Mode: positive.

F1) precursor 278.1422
278.1419|20 = precursor
261.1425|6
261.1149|100 = C12H21O4S+ (NH3 lost)
215.0735|7 = C10H15O3S+ (C2H9NO lost)
202.1060|4 = C9H16NO4+ (C3H8S lost)
201.1122|18 = C10H17O4+ (C2H7NS lost)
183.1006|18 = C10H15O3+ (C2H9NOS lost)
171.1251|14
165.0910|26 = C10H13O2+ (C2H11NO2S lost)
155.1063|11 = C9H15O2+ (C3H9NO2S lost)
147.0801|14 = C10H11O+ (C2H13NO3S lost)
137.0957|62 = C9H13O+ (C3H11NO3S lost)
123.1167|10 = C9H15+ (C3H9NO4S lost)
119.0854|54 = C9H11+ (C3H13NO4S lost)
109.1012|12 = C8H13+ (C4H11NO4S lost)
99.0439|6 = C5H7O2+ (C7H17NO2S lost)
95.0853|24 = C7H11+ (C5H13NO4S lost)
93.0699|6 = C7H9+ (C5H15NO4S lost)
91.0540|19 = C7H7+ (C5H17NO4S lost)
81.0697|5 = C6H9+ (C6H15NO4S lost)
61.0108|8 = C2H5S+
58.0653|15
Interpretation: The ion is C12H24NO4S+. Elutes at 230 s.

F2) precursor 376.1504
376.1486|35 = precursor
374.1509|6
358.1392|12 = C18H20N3O5+ (H2O lost)
330.1438|9 = C17H20N3O4+ (CH2O2 lost)
321.7037|6
291.1289|6
271.1060|12
225.1019|37 = C14H13N2O+ (C4H9NO5 lost)
205.0965|25 = C11H13N2O2+ (C7H9NO4 lost)
188.0701|70 = C11H10NO2+ (C7H12N2O4 lost)
170.0595|5 = C11H8NO+
159.0914|67 = C10H11N2+
146.0597|24 = C9H8NO+
144.0808|7 = C10H10N+
132.0809|11 = C9H10N+
131.0428|5
130.0496|100 = C5H8NO3+
125.9920|5
84.0442|45 = C4H6NO+
Interpretation: Ion C18H22N3O6+, likely [M+H]+ of C18H21N3O6; structure open. Class: Carboxylic acids and derivatives. Elutes at 243 s.
Structure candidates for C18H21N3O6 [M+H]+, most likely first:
- CC(=O)NC(CCC(=O)NC(Cc1c[nH]c2ccccc12)C(=O)O)C(=O)O (in silico) 0.22
- other 0.78

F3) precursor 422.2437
305.1848|8 = C17H25N2O3+ (C8H7N lost)
293.1854|41 = C16H25N2O3+ (C9H7N lost)
180.1015|21 = C10H14NO2+
168.1015|32 = C9H14NO2+
150.0913|4 = C9H12NO+
130.0649|100 = C9H8N+
108.0804|15 = C7H10N+
Interpretation: Ion C25H32N3O3+, likely [M+H]+ of C25H31N3O3; structure open. Elutes at 351 s.

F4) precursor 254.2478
254.2471|100 = precursor
236.2366|9 = C16H30N+ (H2O lost)
224.2372|11 = C15H30N+ (CH2O lost)
109.1009|9 = C8H13+ (C8H19NO lost)
106.0458|2
97.1007|3 = C7H13+ (C9H19NO lost)
95.0852|16 = C7H11+ (C9H21NO lost)
93.0695|6 = C7H9+ (C9H23NO lost)
83.0854|11 = C6H11+ (C10H21NO lost)
83.0486|2 = C5H7O+ (C11H25N lost)
82.0648|5 = C5H8N+ (C11H24O lost)
81.0697|15 = C6H9+ (C10H23NO lost)
79.0540|7 = C6H7+ (C10H25NO lost)
76.0392|2
71.0855|5 = C5H11+ (C11H21NO lost)
69.0699|16 = C5H9+ (C11H23NO lost)
67.0542|17 = C5H7+ (C11H25NO lost)
58.0289|3
57.0700|8 = C4H9+ (C12H23NO lost)
57.0336|4
56.0497|13 = C3H6N+ (C13H26O lost)
55.0544|15 = C4H7+ (C12H25NO lost)
Interpretation: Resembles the [M+H]+ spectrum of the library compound (CCCCCCCCCCCCCC(=O)CN, m/z 242.2478); the precursor differs by +C. Ion C16H32NO+, neutral C16H31NO. The formula is firmer than the structure. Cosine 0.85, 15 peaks. Elutes at 379 s.

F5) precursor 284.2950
284.2948|100 = precursor
250.0850|5
226.0508|5
201.1283|5
88.0756|13 = C4H10NO+ (C14H28 lost)
80.0446|4
71.0855|7 = C5H11+
67.0543|4 = C5H7+
57.0701|13 = C4H9+
Interpretation: Ion C18H38NO+, likely [M+H]+ of C18H37NO; structure open. Elutes at 281 s.
Structure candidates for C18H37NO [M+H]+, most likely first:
- 4-tetradecylmorpholine, CCCCCCCCCCCCCCN1CCOCC1 0.30
- other 0.70

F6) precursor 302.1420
302.1416|52 = precursor
285.1148|77 = C14H21O4S+ (NH3 lost)
267.1044|10 = C14H19O3S+ (H2O + NH3 lost)
225.1118|41 = C12H17O4+ (C2H7NS lost)
207.1013|39 = C12H15O3+ (C2H9NOS lost)
189.0907|66 = C12H13O2+ (C2H11NO2S lost)
179.1059|11 = C11H15O2+ (C3H9NO2S lost)
171.0803|13 = C12H11O+ (C2H13NO3S lost)
161.0957|100 = C11H13O+ (C3H11NO3S lost)
147.0801|60 = C10H11O+ (C4H13NO3S lost)
143.0855|38 = C11H11+ (C3H13NO4S lost)
133.1010|23 = C10H13+ (C4H11NO4S lost)
129.0695|18 = C10H9+ (C4H15NO4S lost)
128.0618|10 = C10H8+•
119.0853|75 = C9H11+ (C5H13NO4S lost)
117.0695|18 = C9H9+ (C5H15NO4S lost)
107.0490|28 = C7H7O+ (C7H17NO3S lost)
105.0697|34 = C8H9+ (C6H15NO4S lost)
91.0540|39 = C7H7+
81.0698|12 = C6H9+
79.0542|15 = C6H7+
67.0543|10 = C5H7+
Interpretation: Ion C14H24NO4S+, likely [M+NH4]+ of C14H20O4S; structure open. Elutes at 249 s.

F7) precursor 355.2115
337.2510|34
213.1633|53 = C16H21+ (C3H10O6 lost)
199.1481|40
185.1320|37 = C14H17+ (C5H14O6 lost)
159.1168|75 = C12H15+ (C7H16O6 lost)
157.1012|40 = C12H13+ (C7H18O6 lost)
147.1167|54 = C11H15+
145.1010|90 = C11H13+
133.1011|62 = C10H13+
121.1014|50 = C9H13+
119.0854|86 = C9H11+
109.1013|48 = C8H13+
107.0854|94 = C8H11+
105.0698|76 = C8H9+
95.0854|100 = C7H11+
93.0698|65 = C7H9+
91.0541|32 = C7H7+
85.0646|37 = C5H9O+
81.0697|96 = C6H9+
79.0541|41 = C6H7+
67.0543|44 = C5H7+
55.0543|32 = C4H7+
Interpretation: The ion is C19H31O6+. Elutes at 373 s.

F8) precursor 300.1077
264.0862|21 = C13H14NO5+ (2 H2O lost)
202.1064|14 = C9H16NO4+ (C4H2O3 lost)
198.0550|15 = C12H8NO2+ (CH10O5 lost)
193.1384|8
169.0972|9
145.0493|7 = C6H9O4+ (C7H9NO3 lost)
138.9398|6
138.0548|88 = C7H8NO2+ (C6H10O5 lost)
134.0599|22 = C8H8NO+ (C5H10O6 lost)
132.0443|19 = C8H6NO+ (C5H12O6 lost)
127.0384|12 = C6H7O3+ (C7H11NO4 lost)
123.1165|10 = C9H15+ (C4H3NO7 lost)
120.0443|100 = C7H6NO+ (C6H12O6 lost)
109.0283|6 = C6H5O2+ (C7H13NO5 lost)
102.0910|15 = C5H12NO+ (C8H6O6 lost)
97.0282|13 = C5H5O2+
85.0739|5
85.0283|45 = C4H5O2+
70.0651|17 = C4H8N+
69.0334|9 = C4H5O+
57.0702|6 = C4H9+
57.0336|7 = C3H5O+
Interpretation: The ion is C13H18NO7+. Elutes at 215 s.

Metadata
Sample origin: Mus musculus
MS platform: Q Exactive
Study design: Liver and fecal samples were collected from mice fed a low-protein diet or a balanced control diet across the lifespan. The study examines how protein undernutrition changes the fecal and liver metabolome.
Project: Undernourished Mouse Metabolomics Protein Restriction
